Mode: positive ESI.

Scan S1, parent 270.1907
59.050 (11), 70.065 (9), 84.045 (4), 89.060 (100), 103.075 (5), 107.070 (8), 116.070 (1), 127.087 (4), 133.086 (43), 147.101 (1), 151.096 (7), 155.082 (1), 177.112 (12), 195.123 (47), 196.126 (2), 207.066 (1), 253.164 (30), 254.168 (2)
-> Ion C11H28NO6+, likely [M+NH4]+ of C11H24O6; structure open. Estimated probability 0.99. RT = 88 s.
Structure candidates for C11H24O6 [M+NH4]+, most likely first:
CC(CO)OCCOCCOCCOCCO (in silico): 0.10
CC(O)COCCOCCOCCOCCO: 0.10
2,5,8,11,14-Pentaoxahexadecan-16-ol, COCCOCCOCCOCCOCCO: 0.07
not listed: 0.73
Annotated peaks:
59.050 = C3H7O+
89.060 = C4H9O2+
103.075 = C5H11O2+
107.070 = C4H11O3+
133.086 = C6H13O3+
151.096 = C6H15O4+
177.112 = C8H17O4+ loss of C3H11NO2
195.123 = C8H19O5+ loss of C3H9NO
253.164 = C11H25O6+ loss of NH3

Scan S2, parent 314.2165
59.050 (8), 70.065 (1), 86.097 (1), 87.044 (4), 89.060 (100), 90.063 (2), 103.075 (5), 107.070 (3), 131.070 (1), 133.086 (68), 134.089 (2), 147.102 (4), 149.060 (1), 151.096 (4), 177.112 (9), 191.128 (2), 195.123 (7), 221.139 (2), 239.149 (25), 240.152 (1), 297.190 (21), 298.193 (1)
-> Ion C13H32NO7+, likely [M+NH4]+ of C13H28O7; structure open. Likely class: Organooxygen compounds. Estimated probability 1.00. RT = 133 s.
Structure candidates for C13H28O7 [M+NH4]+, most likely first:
hexaethylene glycol monomethyl ether, COCCOCCOCCOCCOCCOCCO: 0.30
OCCCOCCOCCOCCOCCOCCO: 0.25
CC(O)COCCOCCOCCOCCOCCO: 0.07
not listed: 0.38
Annotated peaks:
59.050 = C3H7O+
89.060 = C4H9O2+
103.075 = C5H11O2+
133.086 = C6H13O3+
151.096 = C6H15O4+
195.123 = C8H19O5+
239.149 = C10H23O6+ loss of C3H9NO
297.190 = C13H29O7+ loss of NH3

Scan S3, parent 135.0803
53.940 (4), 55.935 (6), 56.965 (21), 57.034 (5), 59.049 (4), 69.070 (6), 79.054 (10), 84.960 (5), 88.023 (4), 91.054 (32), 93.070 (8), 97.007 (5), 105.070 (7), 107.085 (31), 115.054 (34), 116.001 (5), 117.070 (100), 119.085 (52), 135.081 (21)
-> Composition C9H11O+; not identified further. Estimated probability 1.00. RT = 123 s.
Annotated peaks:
57.034 = C3H5O+ loss of C6H6
59.049 = C3H7O+ loss of C6H4
69.070 = C5H9+ loss of C4H2O
79.054 = C6H7+ loss of C3H4O
91.054 = C7H7+ loss of C2H4O
93.070 = C7H9+ loss of C2H2O
105.070 = C8H9+ loss of CH2O
107.085 = C8H11+ loss of CO
117.070 = C9H9+ loss of H2O
135.081 = C9H11O+ precursor

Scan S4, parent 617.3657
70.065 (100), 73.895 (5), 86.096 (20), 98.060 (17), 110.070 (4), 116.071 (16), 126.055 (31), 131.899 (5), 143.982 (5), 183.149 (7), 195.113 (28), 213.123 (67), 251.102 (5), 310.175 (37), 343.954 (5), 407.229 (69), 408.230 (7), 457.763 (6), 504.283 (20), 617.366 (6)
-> Ion C31H49N6O7+, likely [M+H]+ of C31H48N6O7; structure open. Estimated probability 0.99. RT = 138 s.
Structure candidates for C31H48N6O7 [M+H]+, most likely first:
CC(C)CC(N)C(=O)N1CCCC1C(=O)N1CCCC1C(=O)N1CCCC1C(=O)N1CCCC1C(=O)N1CCCC1C(=O)O: 0.23
CCC(C)C(N)C(=O)N1CCCC1C(=O)N1CCCC1C(=O)N1CCCC1C(=O)N1CCCC1C(=O)N1CCCC1C(=O)O (in silico): 0.12
not listed: 0.65
Annotated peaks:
70.065 = C4H8N+
86.096 = C5H12N+
98.060 = C5H8NO+
116.071 = C5H10NO2+
126.055 = C6H8NO2+
183.149 = C10H19N2O+
195.113 = C10H15N2O2+
213.123 = C10H17N2O3+
251.102 = C12H15N2O4+
407.229 = C20H31N4O5+
617.366 = C31H49N6O7+ precursor

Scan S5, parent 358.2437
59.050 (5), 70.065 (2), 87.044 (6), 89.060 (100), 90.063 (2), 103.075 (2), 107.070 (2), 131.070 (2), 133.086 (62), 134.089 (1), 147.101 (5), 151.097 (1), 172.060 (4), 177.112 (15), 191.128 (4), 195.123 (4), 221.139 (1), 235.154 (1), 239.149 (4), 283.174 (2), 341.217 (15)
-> Ion C15H36NO8+, likely [M+NH4]+ of C15H32O8; structure open. Likely class: Organooxygen compounds. Estimated probability 1.00. RT = 150 s.
Structure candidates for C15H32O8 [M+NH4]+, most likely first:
COCCOCCOCCOCCOCCOCCOCCO: 0.30
OCCCOCCOCCOCCOCCOCCOCCO: 0.19
CC(O)COCCOCCOCCOCCOCCOCCO: 0.17
CC(CO)OCCOCCOCCOCCOCCOCCO (in silico): 0.03
not listed: 0.31
Annotated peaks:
59.050 = C3H7O+
87.044 = C4H7O2+
89.060 = C4H9O2+
133.086 = C6H13O3+
147.101 = C7H15O3+
172.060 = C7H10NO4+
177.112 = C8H17O4+
239.149 = C10H23O6+
341.217 = C15H33O8+ loss of NH3

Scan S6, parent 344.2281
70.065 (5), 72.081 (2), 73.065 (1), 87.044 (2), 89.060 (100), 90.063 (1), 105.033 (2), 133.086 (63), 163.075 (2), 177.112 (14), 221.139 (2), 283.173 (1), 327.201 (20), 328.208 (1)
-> Best structure, with high confidence: heptaethylene glycol, OCCOCCOCCOCCOCCOCCOCCO (C14H30O8, [M+NH4]+). Estimated probability 0.96. RT = 126 s.
Structure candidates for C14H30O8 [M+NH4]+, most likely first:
heptaethylene glycol, OCCOCCOCCOCCOCCOCCOCCO: 0.96
not listed: 0.04
Annotated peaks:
89.060 = C4H9O2+
133.086 = C6H13O3+
177.112 = C8H17O4+
327.201 = C14H31O8+ loss of NH3

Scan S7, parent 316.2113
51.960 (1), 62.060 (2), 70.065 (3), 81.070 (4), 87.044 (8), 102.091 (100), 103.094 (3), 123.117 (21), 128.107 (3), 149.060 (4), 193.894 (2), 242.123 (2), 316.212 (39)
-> Ion C16H30NO5+, likely [M+H]+ of C16H29NO5; structure open. Likely class: Fatty Acyls. Estimated probability 0.89. RT = 110 s.
Structure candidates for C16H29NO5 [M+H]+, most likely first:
COC(=O)CCC(=O)OCCN1C(C)(C)CC(O)CC1(C)C: 0.11
CC1(C)CC(OC(=O)CCCC(=O)O)CC(C)(C)N1CCO (in silico): 0.03
COC(=O)CCC(=O)OC1CC(C)(C)N(CCO)C(C)(C)C1 (in silico): 0.03
not listed: 0.83
Annotated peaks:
87.044 = C4H7O2+
102.091 = C5H12NO+
123.117 = C9H15+
316.212 = C16H30NO5+ precursor

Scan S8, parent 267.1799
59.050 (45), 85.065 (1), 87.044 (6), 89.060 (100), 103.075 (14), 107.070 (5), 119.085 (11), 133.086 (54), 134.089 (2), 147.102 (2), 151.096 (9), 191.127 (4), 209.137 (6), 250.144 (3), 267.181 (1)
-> Composition C12H27O6+; not identified further. Likely class: Organooxygen compounds. Estimated probability 1.00. RT = 137 s.
Annotated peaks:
59.050 = C3H7O+
87.044 = C4H7O2+
89.060 = C4H9O2+
103.075 = C5H11O2+
107.070 = C4H11O3+
119.085 = C9H11+
133.086 = C6H13O3+
151.096 = C6H15O4+
191.127 = C9H19O4+ loss of C3H8O2
209.137 = C9H21O5+ loss of C3H6O
267.181 = C12H27O6+ precursor

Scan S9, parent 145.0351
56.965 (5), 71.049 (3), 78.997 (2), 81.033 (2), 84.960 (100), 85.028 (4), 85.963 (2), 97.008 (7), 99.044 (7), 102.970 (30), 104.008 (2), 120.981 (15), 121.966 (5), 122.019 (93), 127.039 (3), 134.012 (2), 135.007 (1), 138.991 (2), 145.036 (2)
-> Unassigned. RT = 104 s

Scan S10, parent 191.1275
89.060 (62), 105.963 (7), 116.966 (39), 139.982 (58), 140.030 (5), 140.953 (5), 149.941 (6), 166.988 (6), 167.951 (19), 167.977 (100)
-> Not annotated. RT = 103 s

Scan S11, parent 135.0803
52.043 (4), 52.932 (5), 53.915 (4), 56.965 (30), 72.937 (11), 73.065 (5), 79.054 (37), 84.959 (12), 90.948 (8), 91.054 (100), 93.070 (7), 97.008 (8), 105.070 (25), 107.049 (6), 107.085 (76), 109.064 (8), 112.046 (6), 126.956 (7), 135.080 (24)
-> Composition C9H11O+; not identified further. Estimated probability 1.00. RT = 92 s.
Annotated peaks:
79.054 = C6H7+ loss of C3H4O
91.054 = C7H7+ loss of C2H4O
93.070 = C7H9+ loss of C2H2O
105.070 = C8H9+ loss of CH2O
107.049 = C7H7O+ loss of C2H4
107.085 = C8H11+ loss of CO
109.064 = C7H9O+ loss of C2H2
135.080 = C9H11O+ precursor

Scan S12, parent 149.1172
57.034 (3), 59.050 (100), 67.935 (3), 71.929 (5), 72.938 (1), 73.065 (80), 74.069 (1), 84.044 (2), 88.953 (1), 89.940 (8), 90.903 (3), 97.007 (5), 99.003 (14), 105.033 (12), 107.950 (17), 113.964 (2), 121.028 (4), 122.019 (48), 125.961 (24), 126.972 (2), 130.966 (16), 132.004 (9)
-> Ion C7H17O3+, likely [M+H]+ of C7H16O3; structure open. Likely class: Organooxygen compounds. Estimated probability 0.94. RT = 79 s.
Annotated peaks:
59.050 = C3H7O+ loss of C4H10O2
73.065 = C4H9O+ loss of C3H8O2

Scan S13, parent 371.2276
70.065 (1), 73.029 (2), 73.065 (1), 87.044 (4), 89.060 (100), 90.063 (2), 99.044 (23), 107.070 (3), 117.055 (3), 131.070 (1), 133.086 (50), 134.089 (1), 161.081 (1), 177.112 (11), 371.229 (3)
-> Best structure, with high confidence: Octaethylene glycol, OCCOCCOCCOCCOCCOCCOCCOCCO (C16H34O9, [M+H]+). Likely class: Organooxygen compounds. Estimated probability 0.91. RT = 145 s.
Structure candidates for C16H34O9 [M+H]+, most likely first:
Octaethylene glycol, OCCOCCOCCOCCOCCOCCOCCOCCO: 0.91
not listed: 0.09
Annotated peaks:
89.060 = C4H9O2+
99.044 = C5H7O2+
133.086 = C6H13O3+
177.112 = C8H17O4+
371.229 = C16H35O9+ precursor

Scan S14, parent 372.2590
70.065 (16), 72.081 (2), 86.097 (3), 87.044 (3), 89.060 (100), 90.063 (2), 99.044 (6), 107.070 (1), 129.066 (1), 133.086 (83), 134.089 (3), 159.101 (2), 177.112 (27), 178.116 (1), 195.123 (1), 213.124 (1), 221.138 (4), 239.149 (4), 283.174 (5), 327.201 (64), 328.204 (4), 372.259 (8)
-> Ion C16H38NO8+, likely [M+NH4]+ of C16H34O8; structure open. Likely class: Organooxygen compounds. Estimated probability 0.94. RT = 130 s.
Structure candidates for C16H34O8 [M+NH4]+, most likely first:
CCOCCOCCOCCOCCOCCOCCOCCO: 0.20
not listed: 0.80
Annotated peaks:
89.060 = C4H9O2+
99.044 = C5H7O2+
133.086 = C6H13O3+
177.112 = C8H17O4+
239.149 = C10H23O6+
283.174 = C12H27O7+ loss of C4H11NO
327.201 = C14H31O8+ loss of C2H7N
372.259 = C16H38NO8+ precursor

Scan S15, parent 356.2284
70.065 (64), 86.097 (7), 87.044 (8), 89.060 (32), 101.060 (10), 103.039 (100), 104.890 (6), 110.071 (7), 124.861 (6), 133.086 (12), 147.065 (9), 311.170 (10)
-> Composition C15H34NO8+; not identified further. Estimated probability 0.93. RT = 137 s.
Annotated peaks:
87.044 = C4H7O2+
89.060 = C4H9O2+
101.060 = C5H9O2+
103.039 = C4H7O3+
133.086 = C6H13O3+
147.065 = C6H11O4+
311.170 = C13H27O8+ loss of C2H7N

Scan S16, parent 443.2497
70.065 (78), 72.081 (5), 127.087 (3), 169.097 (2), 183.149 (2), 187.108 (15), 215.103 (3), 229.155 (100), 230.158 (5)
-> Ion C20H35N4O7+, likely [M+H]+ of C20H34N4O7; structure open. Estimated probability 1.00. RT = 154 s.
Structure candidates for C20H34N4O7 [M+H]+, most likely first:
CC(C)CC(NC(=O)C1CCCN1C(=O)C(NC(=O)C(N)CC(=O)O)C(C)C)C(=O)O (in silico): 0.07
CCC(C)C(NC(=O)C1CCCN1C(=O)C(NC(=O)C(N)CC(=O)O)C(C)C)C(=O)O (in silico): 0.04
not listed: 0.89
Annotated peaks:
70.065 = C4H8N+
72.081 = C4H10N+
187.108 = C8H15N2O3+
229.155 = C11H21N2O3+

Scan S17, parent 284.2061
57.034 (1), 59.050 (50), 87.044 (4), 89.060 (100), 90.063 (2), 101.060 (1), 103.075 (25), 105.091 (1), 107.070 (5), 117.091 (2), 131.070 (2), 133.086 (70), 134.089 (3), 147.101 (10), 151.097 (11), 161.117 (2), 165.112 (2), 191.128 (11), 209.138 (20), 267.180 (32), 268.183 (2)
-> Ion C12H30NO6+, likely [M+NH4]+ of C12H26O6; structure open. Likely class: Organooxygen compounds. Estimated probability 1.00. RT = 138 s.
Structure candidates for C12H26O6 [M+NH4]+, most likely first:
CC(CO)OCC(C)OCCOCCOCCO (in silico): 0.05
CC(O)COC(C)COCCOCCOCCO (in silico): 0.05
COCCOCCOCCOCCOC(C)CO: 0.03
not listed: 0.87
Annotated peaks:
59.050 = C3H7O+
87.044 = C4H7O2+
89.060 = C4H9O2+
103.075 = C5H11O2+
107.070 = C4H11O3+
133.086 = C6H13O3+
147.101 = C7H15O3+
151.097 = C6H15O4+
191.128 = C9H19O4+ loss of C3H11NO2
209.138 = C9H21O5+ loss of C3H9NO
267.180 = C12H27O6+ loss of NH3

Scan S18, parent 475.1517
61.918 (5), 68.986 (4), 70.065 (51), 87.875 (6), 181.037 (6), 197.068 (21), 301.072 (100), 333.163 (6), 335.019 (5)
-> Unassigned. RT = 135 s

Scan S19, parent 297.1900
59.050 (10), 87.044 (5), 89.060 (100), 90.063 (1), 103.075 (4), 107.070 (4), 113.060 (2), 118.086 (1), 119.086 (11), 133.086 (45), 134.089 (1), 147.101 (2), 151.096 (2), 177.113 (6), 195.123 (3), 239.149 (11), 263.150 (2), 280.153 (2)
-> Level 3: related to the [M+H]+ ion of Tetraethyleneglycol monobutyl ether, CCCCOCCOCCOCCOCCO, with +CH2O2 (+46.0055 Da). Likely C13H28O7, observed as [M+H]+. The scaffold is a hypothesis. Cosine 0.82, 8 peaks. RT = 132 s.
Annotated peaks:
59.050 = C3H7O+
87.044 = C4H7O2+
89.060 = C4H9O2+
103.075 = C5H11O2+
107.070 = C4H11O3+
133.086 = C6H13O3+
147.101 = C7H15O3+
151.096 = C6H15O4+
177.113 = C8H17O4+
195.123 = C8H19O5+

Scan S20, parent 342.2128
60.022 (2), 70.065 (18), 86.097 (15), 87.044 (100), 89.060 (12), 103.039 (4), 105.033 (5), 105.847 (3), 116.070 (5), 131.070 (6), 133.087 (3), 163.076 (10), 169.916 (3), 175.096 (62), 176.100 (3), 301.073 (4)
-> Ion C14H32NO8+, likely [M+NH4]+ of C14H28O8; structure open. Estimated probability 0.94. RT = 140 s.
Structure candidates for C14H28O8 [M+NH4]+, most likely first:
formylmethyl hexaethylene glycol, O=CCOCCOCCOCCOCCOCCOCCO: 0.19
O=C(O)CCCOCCOCCOCCOCCOCCO (in silico): 0.04
1,4,7,10,13,16-hexaoxacycloicosane-18,19-diol, OC1COCCOCCOCCOCCOCCOCC1O: 0.04
not listed: 0.73
Annotated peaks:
87.044 = C4H7O2+
89.060 = C4H9O2+
105.033 = C7H5O+
131.070 = C6H11O3+
163.076 = C10H11O2+
175.096 = C8H15O4+

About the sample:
Species: Homo sapiens
MS platform: Q Exactive
Preparation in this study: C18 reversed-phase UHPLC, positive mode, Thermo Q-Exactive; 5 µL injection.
This injection: time: 10:00; method: C18 reversed-phase, positive mode, Q Exactive
Title: SEED - - part 1 Jan 2018
